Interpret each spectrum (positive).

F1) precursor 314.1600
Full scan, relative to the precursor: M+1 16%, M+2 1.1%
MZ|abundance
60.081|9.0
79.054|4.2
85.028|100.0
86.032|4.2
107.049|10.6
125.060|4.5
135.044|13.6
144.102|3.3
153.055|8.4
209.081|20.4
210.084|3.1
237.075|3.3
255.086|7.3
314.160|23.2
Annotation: Ion formula C15H24NO6+; adduct and structure open. Class: Fatty Acyls. Estimated probability 1.00. Elutes at 4.7 min. CE 35.
Peaks: 60.081 C3H10N+; 79.054 C6H7+; 85.028 C4H5O2+; 107.049 C7H7O+; 125.060 C7H9O2+ (C8H15NO4 lost); 135.044 C8H7O2+ (C7H17NO4 lost); 153.055 C8H9O3+ (C7H15NO3 lost); 209.081 C11H13O4+ (C4H11NO2 lost); 255.086 C12H15O6+ (C3H9N lost); 314.160 C15H24NO6+ precursor

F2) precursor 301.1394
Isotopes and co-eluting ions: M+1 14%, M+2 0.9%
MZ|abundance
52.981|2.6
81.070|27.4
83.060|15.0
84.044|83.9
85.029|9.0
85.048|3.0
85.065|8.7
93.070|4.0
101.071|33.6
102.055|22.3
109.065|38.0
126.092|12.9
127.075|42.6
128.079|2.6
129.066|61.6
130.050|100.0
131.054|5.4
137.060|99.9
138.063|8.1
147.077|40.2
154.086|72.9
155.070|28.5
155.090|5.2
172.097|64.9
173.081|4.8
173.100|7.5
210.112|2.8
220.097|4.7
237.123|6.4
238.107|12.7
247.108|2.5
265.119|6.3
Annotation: C13H21N2O6+; most likely C13H20N2O6 as [M+H]+. No structure assigned. Class: Carboxylic acids and derivatives. Estimated probability 0.93. Elutes at 4.6 min. CE 35.
Peaks: 81.070 C6H9+; 83.060 C4H7N2+; 84.044 C4H6NO+; 85.029 C4H5O2+; 85.065 C5H9O+; 93.070 C7H9+; 101.071 C4H9N2O+; 102.055 C4H8NO2+ (C9H13NO4 lost); 109.065 C7H9O+ (C6H12N2O5 lost); 126.092 C7H12NO+ (C6H9NO5 lost); 127.075 C7H11O2+ (C6H10N2O4 lost); 129.066 C5H9N2O2+ (C8H12O4 lost); 130.050 C5H8NO3+ (C8H13NO3 lost); 137.060 C8H9O2+ (C5H12N2O4 lost); 147.077 C5H11N2O3+ (C8H10O3 lost); 154.086 C8H12NO2+ (C5H9NO4 lost); 155.070 C8H11O3+ (C5H10N2O3 lost); 172.097 C8H14NO3+ (C5H7NO3 lost); 173.081 C8H13O4+ (C5H8N2O2 lost); 220.097 C12H14NO3+ (CH7NO3 lost); 237.123 C12H17N2O3+ (CH2O2 + H2O lost); 238.107 C12H16NO4+ (CH5NO2 lost); 265.119 C13H17N2O4+ (2 H2O lost)

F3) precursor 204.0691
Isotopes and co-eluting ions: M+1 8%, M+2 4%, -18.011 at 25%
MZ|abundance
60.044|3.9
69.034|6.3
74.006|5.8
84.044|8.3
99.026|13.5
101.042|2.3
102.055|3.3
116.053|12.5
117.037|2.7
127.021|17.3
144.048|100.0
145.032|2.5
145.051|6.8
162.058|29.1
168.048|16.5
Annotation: Ion formula C8H14NO3S+; adduct and structure open. Possibly formed in the source. Estimated probability 1.00. Elutes at 4.8 min. CE 35.
Peaks: 69.034 C4H5O+ (C4H9NO2S lost); 74.006 C2H4NS+ (C6H10O3 lost); 84.044 C4H6NO+ (C4H8O2S lost); 99.026 C5H7S+ (C3H7NO3 lost); 116.053 C5H10NS+ (C3H4O3 lost); 127.021 C6H7OS+ (C2H7NO2 lost); 144.048 C6H10NOS+ (C2H4O2 lost); 162.058 C6H12NO2S+ (C2H2O lost); 168.048 C8H10NOS+ (2 H2O lost)

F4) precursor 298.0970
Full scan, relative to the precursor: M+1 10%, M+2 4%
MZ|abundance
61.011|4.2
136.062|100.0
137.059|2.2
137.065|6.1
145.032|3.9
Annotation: Level 2: 5'-methylthioadenosine | C11H15N5O3S | [M+H]+ | CSCC1OC(n2cnc3c(N)ncnc32)C(O)C1O. (5-deoxyribonucleosides). Elutes at 4.5 min. CE 35.
Peaks: 61.011 C2H5S+; 136.062 C5H6N5+ protonated adenine; 137.059 C8H9O2+ (C3H7N5OS lost); 145.032 C6H9O2S+ (C5H7N5O lost)

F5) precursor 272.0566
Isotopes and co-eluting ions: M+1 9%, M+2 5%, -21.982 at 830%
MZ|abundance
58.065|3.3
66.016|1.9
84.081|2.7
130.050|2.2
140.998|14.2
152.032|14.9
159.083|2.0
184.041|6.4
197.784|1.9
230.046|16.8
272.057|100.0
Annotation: C9H15NNaO5S+; most likely C9H15NO5S as [M+Na]+. No structure assigned. Class: Carboxylic acids and derivatives. Estimated probability 0.98. Elutes at 4.8 min. CE 35.
Peaks: 58.065 C3H8N+; 84.081 C5H10N+ (C4H5NaO5S lost); 130.050 C5H8NO3+ (C4H7NaO2S lost); 140.998 C4H6NaO2S+ (C5H9NO3 lost); 152.032 C5H7NNaO3+ (C4H8O2S lost); 159.083 C8H15OS+ (CNNaO4 lost); 184.041 C6H11NNaO2S+ (C3H4O3 lost); 230.046 C7H13NNaO4S+ (C2H2O lost); 272.057 C9H15NNaO5S+ precursor
Candidates for C9H15NO5S [M+Na]+, with the chance of each: 0.18 CC(=O)NC(CSCC(C)C(=O)O)C(=O)O; 0.04 2-(2-acetamido-2-carboxyethyl)sulfanylbutanoic acid, CCC(SCC(NC(C)=O)C(=O)O)C(=O)O; 0.78 other

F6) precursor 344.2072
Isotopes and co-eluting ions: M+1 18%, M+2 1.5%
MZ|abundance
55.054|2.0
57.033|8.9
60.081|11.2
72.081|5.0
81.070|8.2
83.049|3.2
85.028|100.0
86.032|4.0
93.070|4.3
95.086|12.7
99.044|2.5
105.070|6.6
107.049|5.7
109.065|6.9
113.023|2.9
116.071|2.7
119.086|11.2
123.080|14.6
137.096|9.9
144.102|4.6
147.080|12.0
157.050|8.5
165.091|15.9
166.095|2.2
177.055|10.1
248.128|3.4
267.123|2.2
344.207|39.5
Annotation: CAR 10:2;O2, C17H29NO6, [M+H]+; acylcarnitine by its class-specific fragments. Elutes at 4.7 min. CE 35.
Peaks: 57.033 C3H5O+; 60.081 C3H10N+; 72.081 C4H10N+; 81.070 C6H9+; 85.028 C4H5O2+; 93.070 C7H9+; 95.086 C7H11+; 105.070 C8H9+; 107.049 C7H7O+; 109.065 C7H9O+; 119.086 C9H11+; 123.080 C8H11O+; 137.096 C9H13O+; 144.102 C7H14NO2+; 147.080 C10H11O+ (C7H19NO5 lost); 157.050 C7H9O4+ (C10H21NO2 lost); 165.091 C10H13O2+ (C7H17NO4 lost); 177.055 C10H9O3+ (C7H21NO3 lost); 344.207 C17H30NO6+ precursor

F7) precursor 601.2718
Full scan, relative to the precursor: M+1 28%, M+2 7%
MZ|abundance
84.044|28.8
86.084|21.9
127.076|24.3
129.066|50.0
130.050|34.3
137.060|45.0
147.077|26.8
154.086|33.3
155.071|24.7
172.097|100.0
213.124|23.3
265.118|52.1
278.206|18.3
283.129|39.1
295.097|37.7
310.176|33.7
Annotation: Ion formula C26H41N4O12+; adduct and structure open. Another ion of the same compound would help confirm this. Estimated probability 0.91. Elutes at 4.6 min. CE 35.
Peaks: 84.044 C4H6NO+; 127.076 C7H11O2+; 129.066 C5H9N2O2+; 130.050 C5H8NO3+; 137.060 C8H9O2+; 147.077 C5H11N2O3+; 154.086 C8H12NO2+; 155.071 C8H11O3+; 172.097 C8H14NO3+; 213.124 C10H17N2O3+; 265.118 C13H17N2O4+; 283.129 C13H19N2O5+; 295.097 C18H15O4+; 310.176 C15H24N3O4+

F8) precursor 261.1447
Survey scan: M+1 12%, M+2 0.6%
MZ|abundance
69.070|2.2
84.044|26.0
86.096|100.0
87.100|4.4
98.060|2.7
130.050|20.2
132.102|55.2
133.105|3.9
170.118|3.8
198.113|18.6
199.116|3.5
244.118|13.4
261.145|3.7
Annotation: C11H20N2O5, seen as [M+H]+. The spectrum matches gamma-Glutamylleucine, CC(C)CC(N=C(O)CCC(N)C(=O)O)C(=O)O (MSI level 2). A positional isomer or stereoisomer could give the same spectrum. Class: Organic acids and derivatives / Carboxylic acids and derivatives. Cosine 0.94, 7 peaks. Elutes at 4.5 min. CE 35.
Peaks: 84.044 C4H6NO+ (C7H15NO4 lost); 86.096 C5H12N+ (C6H9NO5 lost); 130.050 C5H8NO3+ (C6H13NO2 lost); 132.102 C6H14NO2+ (C5H7NO3 lost); 170.118 C9H16NO2+ (C2H5NO3 lost); 198.113 C10H16NO3+ (CH5NO2 lost); 244.118 C11H18NO5+ (NH3 lost); 261.145 C11H21N2O5+ precursor

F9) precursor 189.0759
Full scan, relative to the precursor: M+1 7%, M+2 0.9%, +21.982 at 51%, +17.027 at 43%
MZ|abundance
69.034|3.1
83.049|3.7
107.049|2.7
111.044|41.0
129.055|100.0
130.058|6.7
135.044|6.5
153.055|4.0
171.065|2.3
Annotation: C8H13O5+; most likely C8H12O5 as [M+H]+. No structure assigned. Estimated probability 0.73. Elutes at 4.6 min. CE 35.
Peaks: 111.044 C6H7O2+ (C2H6O3 lost); 129.055 C6H9O3+ (C2H4O2 lost); 135.044 C8H7O2+ (3 H2O lost)
Candidates for C8H12O5 [M+H]+, with the chance of each: 0.41 2-[(2S,5R)-5-(carboxymethyl)oxolan-2-yl]acetic acid, O=C(O)CC1CCC(CC(=O)O)O1; 0.59 other

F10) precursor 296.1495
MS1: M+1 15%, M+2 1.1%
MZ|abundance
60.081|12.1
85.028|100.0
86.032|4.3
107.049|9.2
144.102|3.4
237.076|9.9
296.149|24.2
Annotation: Ion formula C15H22NO5+; adduct and structure open. Class: Fatty Acyls. Estimated probability 1.00. Elutes at 4.6 min. CE 35.
Peaks: 60.081 C3H10N+; 85.028 C4H5O2+; 107.049 C7H7O+ (C8H15NO4 lost); 237.076 C12H13O5+ (C3H9N lost); 296.149 C15H22NO5+ precursor

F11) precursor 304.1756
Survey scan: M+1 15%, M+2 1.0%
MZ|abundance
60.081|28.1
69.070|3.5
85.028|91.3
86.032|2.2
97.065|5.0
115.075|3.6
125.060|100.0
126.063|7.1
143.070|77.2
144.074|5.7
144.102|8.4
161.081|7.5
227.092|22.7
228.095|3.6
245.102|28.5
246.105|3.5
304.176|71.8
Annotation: Lipid: CAR 7:1;O2 (C14H25NO6, [M+H]+). Elutes at 4.7 min. CE 35.
Peaks: 60.081 C3H10N+; 85.028 C4H5O2+; 97.065 C6H9O+; 125.060 C7H9O2+ (C7H17NO4 lost); 143.070 C7H11O3+ (C7H15NO3 lost); 144.102 C7H14NO2+ (C7H12O4 lost); 161.081 C7H13O4+ (C7H13NO2 lost); 227.092 C11H15O5+ (C3H11NO lost); 245.102 C11H17O6+ (C3H9N lost); 304.176 C14H26NO6+ precursor

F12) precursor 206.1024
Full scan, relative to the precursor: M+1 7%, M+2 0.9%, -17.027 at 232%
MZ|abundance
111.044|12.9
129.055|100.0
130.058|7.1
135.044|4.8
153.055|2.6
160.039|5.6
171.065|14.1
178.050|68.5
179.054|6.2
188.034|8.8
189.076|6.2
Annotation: C8H16NO5+; most likely C8H12O5 as [M+NH4]+. No structure assigned. Estimated probability 0.96. Elutes at 4.6 min. CE 35.
Peaks: 111.044 C6H7O2+ (C2H9NO3 lost); 129.055 C6H9O3+ (C2H7NO2 lost); 135.044 C8H7O2+ (H9NO3 lost); 171.065 C8H11O4+ (H2O + NH3 lost); 189.076 C8H13O5+ (NH3 lost)

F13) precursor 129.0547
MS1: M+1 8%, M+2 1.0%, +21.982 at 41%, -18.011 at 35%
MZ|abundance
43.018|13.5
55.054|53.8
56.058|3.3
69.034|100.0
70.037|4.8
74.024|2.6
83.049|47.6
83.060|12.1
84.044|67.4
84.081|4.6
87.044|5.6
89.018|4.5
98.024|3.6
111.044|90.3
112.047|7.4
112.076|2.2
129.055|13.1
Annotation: Ion formula C6H9O3+; adduct and structure open. Possibly formed in the source. Estimated probability 1.00. Elutes at 4.6 min. CE 35.
Peaks: 43.018 C2H3O+ (C4H6O2 lost); 55.054 C4H7+ (C2H2O3 lost); 69.034 C4H5O+ (C2H4O2 lost); 83.049 C5H7O+ (CH2O2 lost); 87.044 C4H7O2+ (C2H2O lost); 111.044 C6H7O2+ (H2O lost); 129.055 C6H9O3+ precursor

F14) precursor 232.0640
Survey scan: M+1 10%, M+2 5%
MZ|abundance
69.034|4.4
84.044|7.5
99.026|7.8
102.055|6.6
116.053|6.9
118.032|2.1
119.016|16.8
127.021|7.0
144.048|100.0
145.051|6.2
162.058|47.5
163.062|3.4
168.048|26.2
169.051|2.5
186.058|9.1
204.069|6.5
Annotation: Ion formula C9H14NO4S+; adduct and structure open. Class: Carboxylic acids and derivatives. Estimated probability 1.00. Elutes at 4.8 min. CE 35.
Peaks: 69.034 C4H5O+ (C5H9NO3S lost); 84.044 C4H6NO+ (C5H8O3S lost); 99.026 C5H7S+ (C4H7NO4 lost); 102.055 C4H8NO2+ (C5H6O2S lost); 116.053 C5H10NS+ (C4H4O4 lost); 119.016 C4H7O2S+ (C5H7NO2 lost); 127.021 C6H7OS+ (C3H7NO3 lost); 144.048 C6H10NOS+ (C3H4O3 lost); 162.058 C6H12NO2S+ (C3H2O2 lost); 168.048 C8H10NOS+ (CH2O2 + H2O lost); 186.058 C8H12NO2S+ (CH2O2 lost); 204.069 C8H14NO3S+ (CO lost)

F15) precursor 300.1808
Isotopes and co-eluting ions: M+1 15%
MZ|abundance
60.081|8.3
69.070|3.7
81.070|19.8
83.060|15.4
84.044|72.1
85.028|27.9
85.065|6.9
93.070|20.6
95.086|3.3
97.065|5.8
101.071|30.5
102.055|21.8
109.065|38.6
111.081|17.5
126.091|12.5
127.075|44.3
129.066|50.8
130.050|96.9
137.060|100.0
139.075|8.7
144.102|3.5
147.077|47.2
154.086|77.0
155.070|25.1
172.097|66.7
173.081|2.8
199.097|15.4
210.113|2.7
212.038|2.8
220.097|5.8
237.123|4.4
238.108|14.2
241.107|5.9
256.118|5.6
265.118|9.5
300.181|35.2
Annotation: Ion formula C15H26NO5+; adduct and structure open. Class: Fatty Acyls. Estimated probability 1.00. Elutes at 4.6 min. CE 35.
Peaks: 60.081 C3H10N+; 81.070 C6H9+; 84.044 C4H6NO+; 85.028 C4H5O2+; 85.065 C5H9O+; 93.070 C7H9+; 97.065 C6H9O+; 102.055 C4H8NO2+ (C11H18O3 lost); 109.065 C7H9O+ (C8H17NO4 lost); 111.081 C7H11O+ (C8H15NO4 lost); 126.091 C7H12NO+ (C8H14O4 lost); 127.075 C7H11O2+ (C8H15NO3 lost); 130.050 C5H8NO3+ (C10H18O2 lost); 137.060 C8H9O2+ (C7H17NO3 lost); 139.075 C8H11O2+ (C7H15NO3 lost); 154.086 C8H12NO2+ (C7H14O3 lost); 155.070 C8H11O3+ (C7H15NO2 lost); 172.097 C8H14NO3+ (C7H12O2 lost); 199.097 C10H15O4+ (C5H11NO lost); 220.097 C12H14NO3+ (C3H12O2 lost); 238.108 C12H16NO4+ (C3H10O lost); 241.107 C12H17O5+ (C3H9N lost); 256.118 C12H18NO5+ (C3H8 lost); 300.181 C15H26NO5+ precursor

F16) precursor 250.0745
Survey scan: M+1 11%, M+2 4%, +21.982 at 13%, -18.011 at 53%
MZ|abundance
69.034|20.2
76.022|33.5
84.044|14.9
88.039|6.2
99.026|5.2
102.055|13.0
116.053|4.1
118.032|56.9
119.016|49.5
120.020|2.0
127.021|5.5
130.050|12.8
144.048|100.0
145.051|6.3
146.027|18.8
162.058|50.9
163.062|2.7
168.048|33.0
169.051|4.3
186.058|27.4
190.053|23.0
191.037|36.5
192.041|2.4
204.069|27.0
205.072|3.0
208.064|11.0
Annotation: C9H16NO5S+; most likely C9H15NO5S as [M+H]+. No structure assigned. Class: Carboxylic acids and derivatives. Estimated probability 0.99. Elutes at 4.8 min. CE 35.
Peaks: 69.034 C4H5O+ (C5H11NO4S lost); 76.022 C2H6NS+ (C7H10O5 lost); 84.044 C4H6NO+ (C5H10O4S lost); 88.039 C3H6NO2+ (C6H10O3S lost); 99.026 C5H7S+ (C4H9NO5 lost); 102.055 C4H8NO2+ (C5H8O3S lost); 116.053 C5H10NS+ (C4H6O5 lost); 118.032 C4H8NOS+ (C5H8O4 lost); 119.016 C4H7O2S+ (C5H9NO3 lost); 127.021 C6H7OS+ (C3H9NO4 lost); 130.050 C5H8NO3+ (C4H8O2S lost); 144.048 C6H10NOS+ (C3H6O4 lost); 146.027 C5H8NO2S+ (C4H8O3 lost); 162.058 C6H12NO2S+ (C3H4O3 lost); 168.048 C8H10NOS+ (CH6O4 lost); 186.058 C8H12NO2S+ (CH2O2 + H2O lost); 190.053 C7H12NO3S+ (C2H4O2 lost); 191.037 C7H11O4S+ (C2H5NO lost); 204.069 C8H14NO3S+ (CH2O2 lost); 208.064 C7H14NO4S+ (C2H2O lost)
Candidates for C9H15NO5S [M+H]+, with the chance of each: 0.35 CC(=O)NC(CSCC(C)C(=O)O)C(=O)O; 0.26 3-[(2R)-2-acetamido-2-carboxyethyl]sulfanylbutanoic acid, CC(=O)NC(CSC(C)CC(=O)O)C(=O)O; 0.39 other

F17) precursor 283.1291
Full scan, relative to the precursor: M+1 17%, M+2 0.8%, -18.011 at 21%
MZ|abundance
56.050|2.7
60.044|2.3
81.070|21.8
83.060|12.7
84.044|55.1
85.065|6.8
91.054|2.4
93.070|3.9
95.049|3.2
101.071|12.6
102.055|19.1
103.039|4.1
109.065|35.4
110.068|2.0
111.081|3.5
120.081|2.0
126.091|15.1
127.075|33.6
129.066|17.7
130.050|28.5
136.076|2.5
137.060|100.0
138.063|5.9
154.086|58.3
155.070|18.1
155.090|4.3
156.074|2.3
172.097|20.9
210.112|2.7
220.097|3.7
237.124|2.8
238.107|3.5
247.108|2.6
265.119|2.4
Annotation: Ion formula C13H19N2O5+; adduct and structure open. Class: Carboxylic acids and derivatives. Estimated probability 0.99. Elutes at 4.6 min. CE 35.
Peaks: 81.070 C6H9+; 83.060 C4H7N2+; 84.044 C4H6NO+ (C9H13NO4 lost); 85.065 C5H9O+ (C8H10N2O4 lost); 101.071 C4H9N2O+ (C9H10O4 lost); 102.055 C4H8NO2+ (C9H11NO3 lost); 103.039 C4H7O3+ (C9H12N2O2 lost); 109.065 C7H9O+ (C6H10N2O4 lost); 126.091 C7H12NO+ (C6H7NO4 lost); 127.075 C7H11O2+ (C6H8N2O3 lost); 129.066 C5H9N2O2+ (C8H10O3 lost); 130.050 C5H8NO3+ (C8H11NO2 lost); 137.060 C8H9O2+ (C5H10N2O3 lost); 154.086 C8H12NO2+ (C5H7NO3 lost); 155.070 C8H11O3+ (C5H8N2O2 lost); 172.097 C8H14NO3+ (C5H5NO2 lost)

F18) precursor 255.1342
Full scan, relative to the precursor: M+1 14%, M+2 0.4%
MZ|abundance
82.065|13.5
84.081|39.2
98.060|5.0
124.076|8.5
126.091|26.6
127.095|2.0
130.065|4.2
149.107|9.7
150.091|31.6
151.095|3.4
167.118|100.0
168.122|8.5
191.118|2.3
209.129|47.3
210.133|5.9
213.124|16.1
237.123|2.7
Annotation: C12H19N2O4+; most likely C12H18N2O4 as [M+H]+. No structure assigned. Class: Carboxylic acids and derivatives. Estimated probability 0.82. Elutes at 4.7 min. CE 35.
Peaks: 82.065 C5H8N+ (C7H11NO4 lost); 84.081 C5H10N+ (C7H9NO4 lost); 98.060 C5H8NO+ (C7H11NO3 lost); 124.076 C7H10NO+ (C5H9NO3 lost); 126.091 C7H12NO+ (C5H7NO3 lost); 130.065 C9H8N+ (C3H11NO4 lost); 149.107 C9H13N2+ (C3H6O4 lost); 150.091 C9H12NO+ (C3H7NO3 lost); 167.118 C9H15N2O+ (C3H4O3 lost); 209.129 C11H17N2O2+ (CH2O2 lost); 213.124 C10H17N2O3+ (C2H2O lost)
Candidates for C12H18N2O4 [M+H]+, with the chance of each: 0.43 2-acetamido-6-(5-oxo-2H-pyrrol-1-yl)hexanoic acid, CC(=O)NC(CCCCN1CC=CC1=O)C(=O)O; 0.07 Pyridosine, Cc1cc(=O)c(O)cn1CCCCC(N)C(=O)O; 0.04 CC#CC(=O)NCCCCC(NC(C)=O)C(=O)O (in silico); 0.46 other

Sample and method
Instrument: Thermo Orbitrap Exploris 480
Study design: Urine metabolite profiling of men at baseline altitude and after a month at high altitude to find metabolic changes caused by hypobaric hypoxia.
Run type: pooled QC
Sample metadata: chromatography: Reversed phase; ACQUITY UPLC HSS C18 (100 x 2.1mm,1.8um); material: Urine
Project: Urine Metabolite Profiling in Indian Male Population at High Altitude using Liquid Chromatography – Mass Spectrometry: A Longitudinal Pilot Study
